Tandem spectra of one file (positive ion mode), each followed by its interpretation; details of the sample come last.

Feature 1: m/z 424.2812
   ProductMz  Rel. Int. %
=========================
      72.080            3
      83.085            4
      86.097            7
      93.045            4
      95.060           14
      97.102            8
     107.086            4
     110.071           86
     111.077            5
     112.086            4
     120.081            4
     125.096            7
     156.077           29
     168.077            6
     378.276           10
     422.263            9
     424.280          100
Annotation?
Likely formula C22H37N3O5 ([M+H]+, ion C22H38N3O5+). Class: Carboxylic acids and derivatives. Retention time: 6.7 min.
Ranked candidates for C22H37N3O5 [M+H]+: O=C(O)CCCCCCCCCCCCCCC(=O)NC(Cc1cnc[nH]1)C(=O)O (in silico), p=13% | CCCCCCCC(=O)OCCCCCCCC(=O)NC(Cc1cnc[nH]1)C(=O)O (in silico), p=3% | other, p=84%
Peaks: 83.085 C6H11+ | 86.097 C5H12N+ | 93.045 C5H5N2+ | 95.060 C5H7N2+ | 97.102 C7H13+ | 107.086 C8H11+ | 110.071 C5H8N3+ | 112.086 C5H10N3+ | 120.081 C8H10N+ | 125.096 C8H13O+ | 156.077 C6H10N3O2+ | 168.077 C7H10N3O2+ | 378.276 C21H36N3O3+ | 424.280 precursor

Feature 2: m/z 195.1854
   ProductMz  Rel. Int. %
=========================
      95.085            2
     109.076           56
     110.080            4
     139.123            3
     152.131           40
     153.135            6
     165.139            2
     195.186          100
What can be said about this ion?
Composition C12H23N2+; not identified further. Class: Azoles. Retention time: 6.6 min.
Peaks: 109.076 C6H9N2+ | 139.123 C8H15N2+ | 195.186 precursor

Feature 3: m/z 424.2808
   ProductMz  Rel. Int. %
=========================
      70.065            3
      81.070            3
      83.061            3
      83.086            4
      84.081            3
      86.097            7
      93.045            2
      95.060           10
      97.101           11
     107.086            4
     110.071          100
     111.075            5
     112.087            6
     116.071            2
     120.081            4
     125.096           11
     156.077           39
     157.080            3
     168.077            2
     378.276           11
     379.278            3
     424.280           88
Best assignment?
Likely formula C22H37N3O5 ([M+H]+, ion C22H38N3O5+). Class: Carboxylic acids and derivatives. Retention time: 7.0 min.
Ranked candidates for C22H37N3O5 [M+H]+: O=C(O)CCCCCCCCCCCCCCC(=O)NC(Cc1cnc[nH]1)C(=O)O (in silico), p=13% | CCCCCCCC(=O)OCCCCCCCC(=O)NC(Cc1cnc[nH]1)C(=O)O (in silico), p=3% | other, p=84%
Peaks: 83.086 C6H11+ | 86.097 C5H12N+ | 95.060 C5H7N2+ | 97.101 C7H13+ | 110.071 C5H8N3+ | 112.087 C5H10N3+ | 125.096 C8H13O+ | 156.077 C6H10N3O2+ | 378.276 C21H36N3O3+ | 424.280 precursor

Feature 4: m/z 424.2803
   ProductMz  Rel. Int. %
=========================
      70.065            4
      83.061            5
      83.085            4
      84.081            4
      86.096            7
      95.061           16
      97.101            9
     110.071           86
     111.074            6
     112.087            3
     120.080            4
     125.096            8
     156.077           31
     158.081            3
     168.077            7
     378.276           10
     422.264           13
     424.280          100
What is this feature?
Likely formula C22H37N3O5 ([M+H]+, ion C22H38N3O5+). Class: Carboxylic acids and derivatives. Retention time: 6.8 min.
Ranked candidates for C22H37N3O5 [M+H]+: O=C(O)CCCCCCCCCCCCCCC(=O)NC(Cc1cnc[nH]1)C(=O)O (in silico), p=13% | CCCCCCCC(=O)OCCCCCCCC(=O)NC(Cc1cnc[nH]1)C(=O)O (in silico), p=3% | other, p=84%
Peaks: 70.065 C4H8N+ | 83.061 C4H7N2+ | 83.085 C6H11+ | 84.081 C5H10N+ | 86.096 C5H12N+ | 95.061 C5H7N2+ | 97.101 C7H13+ | 110.071 C5H8N3+ | 120.080 C8H10N+ | 125.096 C8H13O+ | 156.077 C6H10N3O2+ | 168.077 C7H10N3O2+ | 378.276 C21H36N3O3+ | 424.280 precursor

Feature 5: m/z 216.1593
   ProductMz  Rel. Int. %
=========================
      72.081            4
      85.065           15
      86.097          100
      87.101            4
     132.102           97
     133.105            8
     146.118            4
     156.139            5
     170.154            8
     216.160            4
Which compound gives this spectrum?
Likely formula C11H21NO3 ([M+H]+, ion C11H22NO3+). Class: Carboxylic acids and derivatives. Retention time: 6.8 min.
Ranked candidates for C11H21NO3 [M+H]+: 4-methyl-2-(3-methylbutanoylamino)pentanoic acid, CC(C)CC(=O)NC(CC(C)C)C(=O)O (in silico), p=5% | 4-methyl-2-(2-methylbutanoylamino)pentanoic acid, CCC(C)C(=O)NC(CC(C)C)C(=O)O, p=5% | other, p=90%
Peaks: 85.065 C5H9O+ | 86.097 C5H12N+ | 132.102 C6H14NO2+ | 146.118 C7H16NO2+ | 156.139 C9H18NO+ | 170.154 C10H20NO+ | 216.160 precursor

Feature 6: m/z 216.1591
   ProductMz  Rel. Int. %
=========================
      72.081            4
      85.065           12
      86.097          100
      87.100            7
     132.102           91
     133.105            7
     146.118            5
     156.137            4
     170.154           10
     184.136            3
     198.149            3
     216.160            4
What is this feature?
Likely formula C11H21NO3 ([M+H]+, ion C11H22NO3+). Class: Carboxylic acids and derivatives. Retention time: 7.1 min.
Ranked candidates for C11H21NO3 [M+H]+: 4-methyl-2-(3-methylbutanoylamino)pentanoic acid, CC(C)CC(=O)NC(CC(C)C)C(=O)O (in silico), p=5% | 4-methyl-2-(2-methylbutanoylamino)pentanoic acid, CCC(C)C(=O)NC(CC(C)C)C(=O)O, p=5% | other, p=90%
Peaks: 72.081 C4H10N+ | 85.065 C5H9O+ | 86.097 C5H12N+ | 132.102 C6H14NO2+ | 146.118 C7H16NO2+ | 156.137 C9H18NO+ | 170.154 C10H20NO+ | 216.160 precursor

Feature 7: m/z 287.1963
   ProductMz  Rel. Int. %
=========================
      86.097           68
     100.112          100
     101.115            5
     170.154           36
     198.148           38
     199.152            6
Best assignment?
Likely formula C14H26N2O4 ([M+H]+, ion C14H27N2O4+). Retention time: 7.2 min.
Peaks: 86.097 C5H12N+ | 100.112 C6H14N+ | 170.154 C10H20NO+ | 198.148 C11H20NO2+

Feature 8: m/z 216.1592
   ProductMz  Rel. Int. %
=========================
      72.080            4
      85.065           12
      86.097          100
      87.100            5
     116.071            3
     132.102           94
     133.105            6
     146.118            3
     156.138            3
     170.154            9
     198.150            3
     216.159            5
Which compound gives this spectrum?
Likely formula C11H21NO3 ([M+H]+, ion C11H22NO3+). Class: Carboxylic acids and derivatives. Retention time: 6.8 min.
Ranked candidates for C11H21NO3 [M+H]+: 4-methyl-2-(3-methylbutanoylamino)pentanoic acid, CC(C)CC(=O)NC(CC(C)C)C(=O)O (in silico), p=5% | 4-methyl-2-(2-methylbutanoylamino)pentanoic acid, CCC(C)C(=O)NC(CC(C)C)C(=O)O, p=5% | other, p=90%
Peaks: 85.065 C5H9O+ | 86.097 C5H12N+ | 132.102 C6H14NO2+ | 170.154 C10H20NO+ | 216.159 precursor

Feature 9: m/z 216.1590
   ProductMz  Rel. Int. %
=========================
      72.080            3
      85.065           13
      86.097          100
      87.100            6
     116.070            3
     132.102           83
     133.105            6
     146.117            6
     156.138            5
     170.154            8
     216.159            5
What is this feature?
Likely formula C11H21NO3 ([M+H]+, ion C11H22NO3+). Class: Carboxylic acids and derivatives. Retention time: 7.0 min.
Ranked candidates for C11H21NO3 [M+H]+: 4-methyl-2-(3-methylbutanoylamino)pentanoic acid, CC(C)CC(=O)NC(CC(C)C)C(=O)O (in silico), p=5% | 4-methyl-2-(2-methylbutanoylamino)pentanoic acid, CCC(C)C(=O)NC(CC(C)C)C(=O)O, p=5% | other, p=90%
Peaks: 85.065 C5H9O+ | 86.097 C5H12N+ | 132.102 C6H14NO2+ | 146.117 C7H16NO2+ | 156.138 C9H18NO+ | 170.154 C10H20NO+ | 216.159 precursor

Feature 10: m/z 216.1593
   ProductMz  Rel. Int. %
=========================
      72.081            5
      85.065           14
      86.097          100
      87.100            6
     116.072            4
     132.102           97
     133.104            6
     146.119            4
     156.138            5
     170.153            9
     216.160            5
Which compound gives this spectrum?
Likely formula C11H21NO3 ([M+H]+, ion C11H22NO3+). Class: Carboxylic acids and derivatives. Retention time: 6.8 min.
Ranked candidates for C11H21NO3 [M+H]+: 4-methyl-2-(3-methylbutanoylamino)pentanoic acid, CC(C)CC(=O)NC(CC(C)C)C(=O)O (in silico), p=5% | 4-methyl-2-(2-methylbutanoylamino)pentanoic acid, CCC(C)C(=O)NC(CC(C)C)C(=O)O, p=5% | other, p=90%
Peaks: 72.081 C4H10N+ | 85.065 C5H9O+ | 86.097 C5H12N+ | 132.102 C6H14NO2+ | 156.138 C9H18NO+ | 170.153 C10H20NO+ | 216.160 precursor

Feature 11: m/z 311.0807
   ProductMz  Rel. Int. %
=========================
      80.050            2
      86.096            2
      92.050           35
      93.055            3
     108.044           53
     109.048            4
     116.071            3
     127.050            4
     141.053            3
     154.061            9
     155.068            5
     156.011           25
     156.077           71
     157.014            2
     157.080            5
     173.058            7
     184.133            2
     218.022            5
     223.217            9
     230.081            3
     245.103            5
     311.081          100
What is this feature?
Level 2: Sulfadimethoxine | C12H14N4O4S | [M+H]+ | c1cc(S(=O)(=O)Nc2cc(OC)nc(OC)n2)ccc1N The spectrum does not separate it from Sulfadoxine (COc1ncnc(NS(=O)(=O)c2ccc(N)cc2)c1OC). Compound class: Benzene and substituted derivatives. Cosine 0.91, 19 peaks. Retention time: 7.1 min.
Peaks: 80.050 C5H6N+ | 92.050 C6H6N+ | 108.044 C6H6NO+ | 127.050 C5H7N2O2+ | 154.061 C6H8N3O2+ | 156.011 C6H6NO2S+ | 156.077 C6H10N3O2+ | 218.022 C6H8N3O4S+ | 245.103 C12H13N4O2+ | 311.081 precursor

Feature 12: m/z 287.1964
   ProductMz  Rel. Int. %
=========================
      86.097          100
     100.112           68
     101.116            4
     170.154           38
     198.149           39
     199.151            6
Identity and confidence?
Likely formula C14H26N2O4 ([M+H]+, ion C14H27N2O4+). Retention time: 6.9 min.
Peaks: 86.097 C5H12N+ | 100.112 C6H14N+ | 170.154 C10H20NO+ | 198.149 C11H20NO2+

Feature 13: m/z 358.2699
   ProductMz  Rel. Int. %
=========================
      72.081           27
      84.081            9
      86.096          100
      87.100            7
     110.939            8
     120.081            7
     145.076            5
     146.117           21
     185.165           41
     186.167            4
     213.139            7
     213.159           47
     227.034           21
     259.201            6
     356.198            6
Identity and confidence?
Likely formula C18H35N3O4 ([M+H]+, ion C18H36N3O4+). Class: Polypeptides. Retention time: 6.9 min.
Peaks: 72.081 C4H10N+ | 84.081 C5H10N+ | 86.096 C5H12N+ | 120.081 C8H10N+ | 145.076 C9H9N2+ | 146.117 C7H16NO2+ | 185.165 C10H21N2O+ | 213.159 C11H21N2O2+ | 259.201 C13H27N2O3+

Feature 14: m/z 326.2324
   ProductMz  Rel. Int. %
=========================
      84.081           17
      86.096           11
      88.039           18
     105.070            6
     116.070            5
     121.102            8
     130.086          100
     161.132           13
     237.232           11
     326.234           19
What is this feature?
Composition C18H32NO4+; not identified further. Retention time: 6.9 min.
Peaks: 84.081 C5H10N+ | 86.096 C5H12N+ | 88.039 C3H6NO2+ | 105.070 C8H9+ | 116.070 C5H10NO2+ | 121.102 C9H13+ | 130.086 C6H12NO2+ | 161.132 C12H17+ | 326.234 precursor

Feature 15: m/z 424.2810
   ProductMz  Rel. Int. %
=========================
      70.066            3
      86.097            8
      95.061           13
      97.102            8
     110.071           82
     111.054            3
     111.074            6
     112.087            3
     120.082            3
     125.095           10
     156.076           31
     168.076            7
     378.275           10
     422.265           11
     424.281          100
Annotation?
Likely formula C22H37N3O5 ([M+H]+, ion C22H38N3O5+). Class: Carboxylic acids and derivatives. Retention time: 6.7 min.
Ranked candidates for C22H37N3O5 [M+H]+: O=C(O)CCCCCCCCCCCCCCC(=O)NC(Cc1cnc[nH]1)C(=O)O (in silico), p=13% | CCCCCCCC(=O)OCCCCCCCC(=O)NC(Cc1cnc[nH]1)C(=O)O (in silico), p=3% | other, p=84%
Peaks: 86.097 C5H12N+ | 95.061 C5H7N2+ | 97.102 C7H13+ | 110.071 C5H8N3+ | 112.087 C5H10N3+ | 125.095 C8H13O+ | 156.076 C6H10N3O2+ | 168.076 C7H10N3O2+ | 378.275 C21H36N3O3+ | 424.281 precursor

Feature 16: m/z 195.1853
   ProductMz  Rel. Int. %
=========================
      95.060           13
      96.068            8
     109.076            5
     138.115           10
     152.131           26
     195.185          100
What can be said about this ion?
Composition C12H23N2+; not identified further. Class: Azoles. Retention time: 7.0 min.
Peaks: 95.060 C5H7N2+ | 109.076 C6H9N2+ | 195.185 precursor

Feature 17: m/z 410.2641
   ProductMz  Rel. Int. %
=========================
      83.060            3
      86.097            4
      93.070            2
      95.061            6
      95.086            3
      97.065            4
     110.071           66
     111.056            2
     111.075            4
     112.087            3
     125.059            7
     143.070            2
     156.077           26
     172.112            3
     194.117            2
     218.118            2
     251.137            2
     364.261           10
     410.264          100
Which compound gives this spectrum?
Likely formula C21H35N3O5 ([M+H]+, ion C21H36N3O5+). Class: Carboxylic acids and derivatives. Retention time: 7.0 min.
Ranked candidates for C21H35N3O5 [M+H]+: O=C(O)CCCCCCCCCCCCCC(=O)NC(Cc1cnc[nH]1)C(=O)O (in silico), p=21% | other, p=79%
Peaks: 86.097 C5H12N+ | 95.061 C5H7N2+ | 95.086 C7H11+ | 97.065 C6H9O+ | 110.071 C5H8N3+ | 125.059 C7H9O2+ | 156.077 C6H10N3O2+ | 172.112 C12H14N+ | 364.261 C20H34N3O3+ | 410.264 precursor

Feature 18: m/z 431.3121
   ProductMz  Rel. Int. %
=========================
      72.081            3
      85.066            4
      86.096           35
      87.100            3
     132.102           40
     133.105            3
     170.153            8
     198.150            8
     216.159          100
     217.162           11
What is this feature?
Composition C22H43N2O6+; not identified further. Class: Carboxylic acids and derivatives. Retention time: 7.1 min.
Peaks: 85.066 C5H9O+ | 86.096 C5H12N+ | 132.102 C6H14NO2+ | 170.153 C10H20NO+ | 198.150 C11H20NO2+ | 216.159 C11H22NO3+

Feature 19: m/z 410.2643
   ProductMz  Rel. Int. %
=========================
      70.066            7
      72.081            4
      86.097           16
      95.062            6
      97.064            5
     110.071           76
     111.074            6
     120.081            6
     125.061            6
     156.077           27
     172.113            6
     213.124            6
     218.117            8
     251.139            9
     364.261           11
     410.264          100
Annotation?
Likely formula C21H35N3O5 ([M+H]+, ion C21H36N3O5+). Class: Carboxylic acids and derivatives. Retention time: 7.0 min.
Ranked candidates for C21H35N3O5 [M+H]+: O=C(O)CCCCCCCCCCCCCC(=O)NC(Cc1cnc[nH]1)C(=O)O (in silico), p=21% | other, p=79%
Peaks: 70.066 C4H8N+ | 72.081 C4H10N+ | 86.097 C5H12N+ | 110.071 C5H8N3+ | 120.081 C8H10N+ | 156.077 C6H10N3O2+ | 213.124 C10H17N2O3+ | 218.117 C13H16NO2+ | 251.139 C13H19N2O3+ | 364.261 C20H34N3O3+ | 410.264 precursor

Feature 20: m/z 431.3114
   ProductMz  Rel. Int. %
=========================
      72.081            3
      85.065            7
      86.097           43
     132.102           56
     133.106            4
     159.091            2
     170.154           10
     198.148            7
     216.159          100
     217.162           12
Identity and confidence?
Composition C22H43N2O6+; not identified further. Class: Carboxylic acids and derivatives. Retention time: 7.2 min.
Peaks: 85.065 C5H9O+ | 86.097 C5H12N+ | 132.102 C6H14NO2+ | 170.154 C10H20NO+ | 216.159 C11H22NO3+

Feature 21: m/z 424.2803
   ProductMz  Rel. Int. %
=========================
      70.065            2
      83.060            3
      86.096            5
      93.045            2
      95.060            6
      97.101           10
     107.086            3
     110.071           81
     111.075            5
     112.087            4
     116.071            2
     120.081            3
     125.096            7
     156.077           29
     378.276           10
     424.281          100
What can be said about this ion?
Likely formula C22H37N3O5 ([M+H]+, ion C22H38N3O5+). Class: Carboxylic acids and derivatives. Retention time: 7.0 min.
Ranked candidates for C22H37N3O5 [M+H]+: O=C(O)CCCCCCCCCCCCCCC(=O)NC(Cc1cnc[nH]1)C(=O)O (in silico), p=13% | CCCCCCCC(=O)OCCCCCCCC(=O)NC(Cc1cnc[nH]1)C(=O)O (in silico), p=3% | other, p=84%
Peaks: 86.096 C5H12N+ | 95.060 C5H7N2+ | 97.101 C7H13+ | 110.071 C5H8N3+ | 112.087 C5H10N3+ | 125.096 C8H13O+ | 156.077 C6H10N3O2+ | 378.276 C21H36N3O3+ | 424.281 precursor

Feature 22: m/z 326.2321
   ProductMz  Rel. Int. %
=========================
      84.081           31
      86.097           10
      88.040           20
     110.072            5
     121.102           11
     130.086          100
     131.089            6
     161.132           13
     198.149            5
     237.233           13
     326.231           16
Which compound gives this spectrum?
Composition C18H32NO4+; not identified further. Retention time: 6.9 min.
Peaks: 84.081 C5H10N+ | 86.097 C5H12N+ | 88.040 C3H6NO2+ | 121.102 C9H13+ | 130.086 C6H12NO2+ | 161.132 C12H17+ | 198.149 C11H20NO2+ | 326.231 precursor

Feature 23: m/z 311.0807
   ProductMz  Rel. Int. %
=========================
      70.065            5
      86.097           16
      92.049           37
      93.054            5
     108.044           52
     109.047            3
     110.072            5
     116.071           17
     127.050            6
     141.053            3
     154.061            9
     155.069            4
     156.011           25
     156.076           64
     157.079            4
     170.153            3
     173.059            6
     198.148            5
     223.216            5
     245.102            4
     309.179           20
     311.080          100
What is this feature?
[M+H]+ of C12H14N4O4S. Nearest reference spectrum Sulfadimethoxine, COc1cc(NS(=O)(=O)c2ccc(N)cc2)nc(OC)n1; the fit is partial, so an isomer is as likely. Alternative with the same formula: Sulfadoxine (COc1ncnc(NS(=O)(=O)c2ccc(N)cc2)c1OC). Belongs to Benzenoids > Benzene and substituted derivatives. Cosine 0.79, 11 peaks. Retention time: 7.2 min.
Peaks: 92.049 C6H6N+ | 108.044 C6H6NO+ | 127.050 C5H7N2O2+ | 154.061 C6H8N3O2+ | 155.069 C8H11O3+ | 156.011 C6H6NO2S+ | 156.076 C6H10N3O2+ | 245.102 C12H13N4O2+ | 311.080 precursor

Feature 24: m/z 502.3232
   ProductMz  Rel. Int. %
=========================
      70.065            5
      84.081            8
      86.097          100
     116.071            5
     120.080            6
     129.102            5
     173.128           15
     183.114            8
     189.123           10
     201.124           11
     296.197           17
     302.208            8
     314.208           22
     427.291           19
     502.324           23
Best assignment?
Likely formula C23H43N5O7 ([M+H]+, ion C23H44N5O7+). Class: Polypeptides. Retention time: 6.6 min.
Peaks: 70.065 C4H8N+ | 84.081 C5H10N+ | 86.097 C5H12N+ | 116.071 C5H10NO2+ | 129.102 C6H13N2O+ | 173.128 C8H17N2O2+ | 183.114 C9H15N2O2+ | 189.123 C8H17N2O3+ | 201.124 C9H17N2O3+ | 296.197 C15H26N3O3+ | 302.208 C14H28N3O4+ | 314.208 C15H28N3O4+ | 427.291 C21H39N4O5+ | 502.324 precursor

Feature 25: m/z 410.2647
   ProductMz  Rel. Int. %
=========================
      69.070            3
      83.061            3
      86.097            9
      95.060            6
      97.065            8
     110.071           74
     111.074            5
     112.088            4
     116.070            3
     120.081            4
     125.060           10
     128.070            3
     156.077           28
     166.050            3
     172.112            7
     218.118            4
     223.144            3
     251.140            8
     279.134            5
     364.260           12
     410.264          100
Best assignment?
Likely formula C21H35N3O5 ([M+H]+, ion C21H36N3O5+). Class: Carboxylic acids and derivatives. Retention time: 7.0 min.
Ranked candidates for C21H35N3O5 [M+H]+: O=C(O)CCCCCCCCCCCCCC(=O)NC(Cc1cnc[nH]1)C(=O)O (in silico), p=21% | other, p=79%
Peaks: 69.070 C5H9+ | 86.097 C5H12N+ | 95.060 C5H7N2+ | 97.065 C6H9O+ | 110.071 C5H8N3+ | 112.088 C5H10N3+ | 116.070 C5H10NO2+ | 120.081 C8H10N+ | 125.060 C7H9O2+ | 156.077 C6H10N3O2+ | 166.050 C8H8NO3+ | 172.112 C12H14N+ | 218.118 C13H16NO2+ | 223.144 C12H19N2O2+ | 251.140 C13H19N2O3+ | 279.134 C14H19N2O4+ | 364.260 C20H34N3O3+ | 410.264 precursor

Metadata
Organism: Pseudoalteromonas
Acquired on: impact II
Preparation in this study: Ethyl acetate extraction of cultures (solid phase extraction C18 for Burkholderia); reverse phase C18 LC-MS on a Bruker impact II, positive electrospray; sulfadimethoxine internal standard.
Sample: material: bacterial culture from coral isolate; extract: fresh (wet) material
